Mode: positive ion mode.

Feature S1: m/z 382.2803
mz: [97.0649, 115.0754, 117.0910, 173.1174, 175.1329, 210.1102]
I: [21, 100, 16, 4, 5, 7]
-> Ion C18H40NO7+, likely [M+NH4]+ of C18H36O7; structure open. Likely class: Organooxygen compounds. tR 6.6 min.
Candidates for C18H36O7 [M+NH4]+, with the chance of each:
  CC(O)COC(C)COC(C)COC(C)COC(C)COCC1CO1 (in silico), p=7%
  CC(O)COC(C)COCC(C)OCC(C)OCC1COC(C)(C)O1, p=4%
  CC(=O)COCC(C)OCC(C)OCC(C)OCC(C)OCC(C)O (in silico), p=3%
  none of these, p=86%

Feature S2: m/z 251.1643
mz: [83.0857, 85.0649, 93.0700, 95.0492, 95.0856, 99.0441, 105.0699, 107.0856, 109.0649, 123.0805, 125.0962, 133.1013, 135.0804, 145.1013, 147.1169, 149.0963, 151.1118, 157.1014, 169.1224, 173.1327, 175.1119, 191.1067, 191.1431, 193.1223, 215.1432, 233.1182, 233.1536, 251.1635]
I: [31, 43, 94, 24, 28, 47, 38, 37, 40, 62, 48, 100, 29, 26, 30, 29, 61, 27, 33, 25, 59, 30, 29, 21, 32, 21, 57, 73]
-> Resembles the [M+H-2H2O]+ spectrum of Dihydroartemisinin (CC1CCC2C(C)C(O)OC3OC4(C)CCC1C32OO4, m/z 249.1485); the precursor differs by +H2. Ion formula C15H23O3+. The link is tentative. tR 6.4 min.

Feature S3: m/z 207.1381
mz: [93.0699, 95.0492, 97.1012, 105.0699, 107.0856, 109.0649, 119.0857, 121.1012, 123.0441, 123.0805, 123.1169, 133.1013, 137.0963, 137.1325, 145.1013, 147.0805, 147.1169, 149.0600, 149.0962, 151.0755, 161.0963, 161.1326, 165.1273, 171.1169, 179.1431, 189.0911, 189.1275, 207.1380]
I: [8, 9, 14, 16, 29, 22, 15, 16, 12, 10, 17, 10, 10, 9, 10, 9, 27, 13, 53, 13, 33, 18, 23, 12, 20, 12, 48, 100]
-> Ion formula C13H19O2+; adduct and structure open. Possibly formed in the source. tR 6.6 min.

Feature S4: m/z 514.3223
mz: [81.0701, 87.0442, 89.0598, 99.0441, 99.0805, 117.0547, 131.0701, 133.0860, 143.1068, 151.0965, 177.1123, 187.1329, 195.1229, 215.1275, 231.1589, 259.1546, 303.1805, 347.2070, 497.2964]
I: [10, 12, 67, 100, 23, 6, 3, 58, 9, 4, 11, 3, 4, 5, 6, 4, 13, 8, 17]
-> Ion C23H48NO11+, likely [M+NH4]+ of C23H44O11; structure open. tR 6.6 min.

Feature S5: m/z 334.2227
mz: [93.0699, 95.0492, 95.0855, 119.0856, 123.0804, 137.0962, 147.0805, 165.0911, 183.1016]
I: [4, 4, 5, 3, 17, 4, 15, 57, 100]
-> Ion formula C16H32NO6+; adduct and structure open. tR 6.6 min.

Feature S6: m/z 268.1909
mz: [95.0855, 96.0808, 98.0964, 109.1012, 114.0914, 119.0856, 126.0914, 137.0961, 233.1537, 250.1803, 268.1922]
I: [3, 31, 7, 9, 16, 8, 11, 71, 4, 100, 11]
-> Ion formula C15H26NO3+; adduct and structure open. tR 6.5 min.
Candidates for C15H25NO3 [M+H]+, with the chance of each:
  2-[1-[(2-oxoazepan-1-yl)methyl]cyclohexyl]acetic acid, O=C(O)CC1(CN2CCCCCC2=O)CCCCC1, p=15%
  none of these, p=85%

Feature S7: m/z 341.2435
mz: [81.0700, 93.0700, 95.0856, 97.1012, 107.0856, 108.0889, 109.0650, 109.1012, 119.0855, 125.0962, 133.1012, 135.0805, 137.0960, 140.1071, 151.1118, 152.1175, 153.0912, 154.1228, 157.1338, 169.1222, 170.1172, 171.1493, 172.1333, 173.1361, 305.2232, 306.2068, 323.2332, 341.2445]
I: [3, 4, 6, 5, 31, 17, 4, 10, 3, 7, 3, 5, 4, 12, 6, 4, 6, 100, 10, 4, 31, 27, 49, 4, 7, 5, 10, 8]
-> Ion C18H33N2O4+, likely [M+H]+ of C18H32N2O4; structure open. tR 6.4 min.

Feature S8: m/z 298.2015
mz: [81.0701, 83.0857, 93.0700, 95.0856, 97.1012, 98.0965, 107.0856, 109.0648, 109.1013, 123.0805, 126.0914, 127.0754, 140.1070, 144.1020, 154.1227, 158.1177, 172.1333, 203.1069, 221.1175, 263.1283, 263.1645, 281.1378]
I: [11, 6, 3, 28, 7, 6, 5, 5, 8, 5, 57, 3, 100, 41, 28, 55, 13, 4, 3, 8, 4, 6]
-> Ion formula C16H28NO4+; adduct and structure open. tR 6.6 min.

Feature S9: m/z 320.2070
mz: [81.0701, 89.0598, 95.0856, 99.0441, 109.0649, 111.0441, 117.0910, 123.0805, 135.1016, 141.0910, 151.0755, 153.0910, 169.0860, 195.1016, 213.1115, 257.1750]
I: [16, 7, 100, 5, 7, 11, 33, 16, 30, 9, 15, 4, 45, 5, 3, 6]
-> Ion formula C15H30NO6+; adduct and structure open. tR 6.5 min.

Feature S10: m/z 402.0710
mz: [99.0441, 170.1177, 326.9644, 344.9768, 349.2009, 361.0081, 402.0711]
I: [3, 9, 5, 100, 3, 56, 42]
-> No annotation. tR 6.5 min.

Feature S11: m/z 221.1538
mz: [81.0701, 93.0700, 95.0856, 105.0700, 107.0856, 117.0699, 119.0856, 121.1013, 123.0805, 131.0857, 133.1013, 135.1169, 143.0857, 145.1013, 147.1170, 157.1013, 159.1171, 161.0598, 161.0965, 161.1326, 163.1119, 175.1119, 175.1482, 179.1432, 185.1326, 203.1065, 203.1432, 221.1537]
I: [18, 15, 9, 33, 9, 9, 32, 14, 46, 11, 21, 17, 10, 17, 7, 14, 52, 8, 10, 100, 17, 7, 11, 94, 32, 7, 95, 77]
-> Ion formula C14H21O2+; adduct and structure open. Possibly formed in the source. tR 6.6 min.

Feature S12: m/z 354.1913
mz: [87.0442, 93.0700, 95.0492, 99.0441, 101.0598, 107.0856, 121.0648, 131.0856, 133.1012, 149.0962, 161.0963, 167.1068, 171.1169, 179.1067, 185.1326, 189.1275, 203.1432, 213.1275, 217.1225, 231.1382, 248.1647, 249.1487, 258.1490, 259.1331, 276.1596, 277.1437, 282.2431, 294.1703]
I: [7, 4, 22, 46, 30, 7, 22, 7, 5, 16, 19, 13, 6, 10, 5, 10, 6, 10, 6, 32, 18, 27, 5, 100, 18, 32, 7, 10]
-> Ion formula C18H28NO6+; adduct and structure open. tR 6.5 min.

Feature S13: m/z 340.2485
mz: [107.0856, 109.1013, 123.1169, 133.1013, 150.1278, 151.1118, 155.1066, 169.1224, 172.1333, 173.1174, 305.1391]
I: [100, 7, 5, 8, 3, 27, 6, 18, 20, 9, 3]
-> Ion formula C19H34NO4+; adduct and structure open. tR 6.5 min.

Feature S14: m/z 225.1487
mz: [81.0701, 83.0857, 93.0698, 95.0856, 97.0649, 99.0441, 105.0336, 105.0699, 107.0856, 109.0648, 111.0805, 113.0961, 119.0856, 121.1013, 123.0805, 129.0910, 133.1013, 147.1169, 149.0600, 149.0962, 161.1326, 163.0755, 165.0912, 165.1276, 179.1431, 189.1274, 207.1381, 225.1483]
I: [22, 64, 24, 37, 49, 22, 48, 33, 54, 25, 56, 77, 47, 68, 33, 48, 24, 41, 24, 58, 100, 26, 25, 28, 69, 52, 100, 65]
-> Ion formula C13H21O3+; adduct and structure open. tR 6.6 min.

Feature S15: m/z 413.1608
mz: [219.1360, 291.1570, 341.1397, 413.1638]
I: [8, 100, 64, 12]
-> No confident match or formula. tR 6.6 min.

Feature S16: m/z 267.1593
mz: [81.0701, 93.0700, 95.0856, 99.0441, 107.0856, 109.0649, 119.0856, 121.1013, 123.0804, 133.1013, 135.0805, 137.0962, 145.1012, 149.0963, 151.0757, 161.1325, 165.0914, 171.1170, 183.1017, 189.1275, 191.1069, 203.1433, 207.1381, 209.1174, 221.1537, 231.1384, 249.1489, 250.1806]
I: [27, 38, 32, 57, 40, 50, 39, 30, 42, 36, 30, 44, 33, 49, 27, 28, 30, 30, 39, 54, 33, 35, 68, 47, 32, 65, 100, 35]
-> Ion formula C15H23O4+; adduct and structure open. tR 6.6 min.

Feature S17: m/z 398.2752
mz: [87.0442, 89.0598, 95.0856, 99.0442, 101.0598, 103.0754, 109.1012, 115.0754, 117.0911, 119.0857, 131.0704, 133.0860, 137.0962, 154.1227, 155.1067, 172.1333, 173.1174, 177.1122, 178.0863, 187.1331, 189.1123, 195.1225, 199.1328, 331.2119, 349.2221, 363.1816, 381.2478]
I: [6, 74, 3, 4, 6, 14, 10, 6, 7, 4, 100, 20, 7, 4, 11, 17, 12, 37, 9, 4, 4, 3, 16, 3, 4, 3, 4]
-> Ion C18H40NO8+, likely [M+NH4]+ of C18H36O8; structure open. tR 6.5 min.

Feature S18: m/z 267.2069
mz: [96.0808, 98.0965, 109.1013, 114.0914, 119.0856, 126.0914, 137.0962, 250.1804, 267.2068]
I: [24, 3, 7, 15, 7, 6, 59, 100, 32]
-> Ion formula C15H27N2O2+; adduct and structure open. tR 6.7 min.

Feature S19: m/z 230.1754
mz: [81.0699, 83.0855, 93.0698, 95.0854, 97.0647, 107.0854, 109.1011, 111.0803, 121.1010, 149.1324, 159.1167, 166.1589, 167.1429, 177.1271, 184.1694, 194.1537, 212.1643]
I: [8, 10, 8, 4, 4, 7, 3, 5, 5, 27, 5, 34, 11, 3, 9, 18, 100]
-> Ion C12H24NO3+, likely [M+H]+ of C12H23NO3; structure open. Likely class: Fatty Acyls. tR 6.7 min.
Candidates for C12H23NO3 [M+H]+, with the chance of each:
  12-amino-12-oxododecanoic acid, NC(=O)CCCCCCCCCCC(=O)O (in silico), p=21%
  none of these, p=79%

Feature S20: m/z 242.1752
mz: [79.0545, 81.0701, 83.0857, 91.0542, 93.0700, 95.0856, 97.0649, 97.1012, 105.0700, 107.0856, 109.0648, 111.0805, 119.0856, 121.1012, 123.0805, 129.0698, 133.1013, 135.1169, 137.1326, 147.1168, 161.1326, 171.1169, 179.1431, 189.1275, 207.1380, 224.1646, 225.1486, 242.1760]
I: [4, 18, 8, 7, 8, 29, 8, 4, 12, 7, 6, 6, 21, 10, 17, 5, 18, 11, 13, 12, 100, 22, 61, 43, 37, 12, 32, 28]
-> Ion formula C13H24NO3+; adduct and structure open. tR 6.4 min.

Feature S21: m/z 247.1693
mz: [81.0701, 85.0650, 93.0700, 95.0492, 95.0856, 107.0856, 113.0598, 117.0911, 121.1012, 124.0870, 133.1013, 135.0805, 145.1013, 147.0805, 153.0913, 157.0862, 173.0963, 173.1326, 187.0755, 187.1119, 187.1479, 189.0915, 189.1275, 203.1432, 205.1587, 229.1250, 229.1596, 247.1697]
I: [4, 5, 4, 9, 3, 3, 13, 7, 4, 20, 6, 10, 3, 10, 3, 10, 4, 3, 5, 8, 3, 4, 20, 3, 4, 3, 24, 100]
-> Ion formula C16H23O2+; adduct and structure open. tR 6.6 min.

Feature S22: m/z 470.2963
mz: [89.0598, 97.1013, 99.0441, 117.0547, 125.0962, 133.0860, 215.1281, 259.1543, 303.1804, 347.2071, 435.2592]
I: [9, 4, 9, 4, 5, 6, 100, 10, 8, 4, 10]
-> Ion C21H44NO10+, likely [M+NH4]+ of C21H40O10; structure open. tR 6.5 min.
Candidates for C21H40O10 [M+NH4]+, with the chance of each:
  O=C(O)CCCCCCCC(=O)OCCOCCOCCOCCOCCOCCO (in silico), p=19%
  none of these, p=81%

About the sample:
Source given for the study: environmental samples
Acquired on: Q Exactive
Study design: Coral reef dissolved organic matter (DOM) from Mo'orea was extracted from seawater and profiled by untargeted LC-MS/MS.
Material: seawater DOM (PPL extract)
Method: Q Exactive LC-MS/MS, PPL extract
Setting: coral reef, Mo'orea
Dataset: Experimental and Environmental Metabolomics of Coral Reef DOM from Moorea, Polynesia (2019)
